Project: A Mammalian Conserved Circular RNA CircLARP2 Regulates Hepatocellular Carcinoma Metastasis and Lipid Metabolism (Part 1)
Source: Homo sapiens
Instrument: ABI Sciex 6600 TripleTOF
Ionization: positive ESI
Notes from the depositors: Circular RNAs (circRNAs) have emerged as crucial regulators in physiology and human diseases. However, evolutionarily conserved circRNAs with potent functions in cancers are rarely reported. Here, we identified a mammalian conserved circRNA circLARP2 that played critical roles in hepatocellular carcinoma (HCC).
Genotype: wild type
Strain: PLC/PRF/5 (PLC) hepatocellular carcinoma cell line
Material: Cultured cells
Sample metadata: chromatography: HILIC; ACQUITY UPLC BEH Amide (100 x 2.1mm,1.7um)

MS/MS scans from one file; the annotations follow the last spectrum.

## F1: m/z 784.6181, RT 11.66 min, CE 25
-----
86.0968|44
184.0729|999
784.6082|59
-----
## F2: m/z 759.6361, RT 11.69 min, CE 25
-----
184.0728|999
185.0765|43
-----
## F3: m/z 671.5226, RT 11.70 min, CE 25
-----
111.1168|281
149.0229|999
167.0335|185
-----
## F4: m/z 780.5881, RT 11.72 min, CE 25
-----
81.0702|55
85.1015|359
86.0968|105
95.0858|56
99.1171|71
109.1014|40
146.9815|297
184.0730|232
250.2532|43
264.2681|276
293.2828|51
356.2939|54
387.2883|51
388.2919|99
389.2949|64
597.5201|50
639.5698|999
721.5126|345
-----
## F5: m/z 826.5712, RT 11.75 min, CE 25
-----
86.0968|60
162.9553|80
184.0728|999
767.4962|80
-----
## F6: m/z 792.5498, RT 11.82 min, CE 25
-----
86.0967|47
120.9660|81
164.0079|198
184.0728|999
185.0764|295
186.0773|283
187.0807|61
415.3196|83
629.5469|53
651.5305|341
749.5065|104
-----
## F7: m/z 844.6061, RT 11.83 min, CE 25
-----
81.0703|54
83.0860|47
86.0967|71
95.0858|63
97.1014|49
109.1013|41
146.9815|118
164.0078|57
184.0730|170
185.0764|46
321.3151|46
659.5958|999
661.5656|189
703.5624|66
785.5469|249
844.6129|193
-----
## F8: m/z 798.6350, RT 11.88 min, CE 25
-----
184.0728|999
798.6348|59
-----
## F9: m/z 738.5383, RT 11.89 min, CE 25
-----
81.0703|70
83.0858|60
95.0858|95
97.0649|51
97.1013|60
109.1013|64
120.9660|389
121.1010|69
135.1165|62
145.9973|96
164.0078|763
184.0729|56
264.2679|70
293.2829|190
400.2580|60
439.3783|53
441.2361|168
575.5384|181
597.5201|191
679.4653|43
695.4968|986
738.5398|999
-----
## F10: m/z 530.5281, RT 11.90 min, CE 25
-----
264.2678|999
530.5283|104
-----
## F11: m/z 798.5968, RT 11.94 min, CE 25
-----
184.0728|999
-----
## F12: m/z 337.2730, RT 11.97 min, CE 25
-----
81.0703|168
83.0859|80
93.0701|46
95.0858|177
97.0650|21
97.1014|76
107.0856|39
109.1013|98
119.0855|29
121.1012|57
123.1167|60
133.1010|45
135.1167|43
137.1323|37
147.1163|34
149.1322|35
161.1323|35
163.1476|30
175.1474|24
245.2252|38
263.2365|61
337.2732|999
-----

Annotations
F1 (784.6181): C45H87NO7P+; most likely C45H86NO7P as [M+H]+. No structure assigned. Likely class: Glycerophospholipids.
Assigned peaks: 86.0968: C5H12N+ | 184.0729: C5H15NO4P+
F2 (759.6361): Lipid SM 38:1;O2 (C43H87N2O6P, [M+H]+); chains and positions are not fixed.
Assigned peaks: 184.0728: C5H15NO4P+
F3 (671.5226): C42H71O6+ fits the precursor and fragments; [M+H]+ of C42H70O6. Structure not assigned.
Assigned peaks: 111.1168: C8H15+ | 149.0229: C8H5O3+ | 167.0335: C8H7O4+
F4 (780.5881): Composition C45H83NO7P+; not identified further.
Assigned peaks: 81.0702: C6H9+ | 85.1015: C6H13+ | 86.0968: C5H12N+ | 95.0858: C7H11+ | 99.1171: C7H15+ | 109.1014: C8H13+ | 184.0730: C5H15NO4P+ | 250.2532: C17H32N+ | 264.2681: C18H34N+ | 639.5698: C43H75O3+
F5 (826.5712): Composition C47H82NNaO7P+; not identified further. Another ion of the same compound would help confirm this.
Assigned peaks: 86.0968: C5H12N+
F6 (792.5498): Composition C43H80NNaO8P+; not identified further. Likely class: Glycerophospholipids. Another ion of the same compound would help confirm this.
Assigned peaks: 86.0967: C5H12N+ | 164.0079: C2H8NNaO4P+ | 629.5469: C39H74NaO4+
F7 (844.6061): C46H87NO10P+; most likely C46H86NO10P as [M+H]+. No structure assigned.
Assigned peaks: 81.0703: C6H9+ | 83.0860: C6H11+ | 86.0967: C5H12N+ | 95.0858: C7H11+ | 97.1014: C7H13+ | 109.1013: C8H13+ | 184.0730: C5H15NO4P+ | 321.3151: C22H41O+ | 659.5958: C43H79O4+ | 661.5656: C41H75NO5+• | 703.5624: C40H80O7P+ | 844.6129: C46H87NO10P+ precursor
F8 (798.6350): [M+H]+ of PC O-38:3, C46H88NO7P (rule-based lipid annotation).
Assigned peaks: 184.0728: C5H15NO4P+ | 798.6348: C46H89NO7P+ precursor
F9 (738.5383): Composition C40H78NNaO7P+; not identified further.
Assigned peaks: 81.0703: C6H9+ | 83.0858: C6H11+ | 95.0858: C7H11+ | 97.0649: C6H9O+ | 97.1013: C7H13+ | 109.1013: C8H13+ | 121.1010: C9H13+ | 135.1165: C10H15+ | 145.9973: C2H6NNaO3P+ | 164.0078: C2H8NNaO4P+ | 264.2679: C18H34N+ | 400.2580: C19H40NNaO4P+ | 439.3783: C27H51O4+ | 695.4968: C38H73NaO7P+ | 738.5398: C40H78NNaO7P+ precursor
F10 (530.5281): Composition C36H68NO+; not identified further.
Assigned peaks: 264.2678: C18H34N+ | 530.5283: C36H68NO+ precursor
F11 (798.5968): C45H85NO8P+; most likely C45H84NO8P as [M+H]+. No structure assigned.
Assigned peaks: 184.0728: C5H15NO4P+
F12 (337.2730): Composition C21H37O3+; not identified further. May be an in-source fragment.
Assigned peaks: 81.0703: C6H9+ | 83.0859: C6H11+ | 93.0701: C7H9+ | 95.0858: C7H11+ | 97.0650: C6H9O+ | 97.1014: C7H13+ | 107.0856: C8H11+ | 109.1013: C8H13+ | 119.0855: C9H11+ | 121.1012: C9H13+ | 123.1167: C9H15+ | 133.1010: C10H13+ | 135.1167: C10H15+ | 137.1323: C10H17+ | 147.1163: C11H15+ | 149.1322: C11H17+ | 161.1323: C12H17+ | 163.1476: C12H19+ | 175.1474: C13H19+ | 263.2365: C18H31O+ | 337.2732: C21H37O3+ precursor
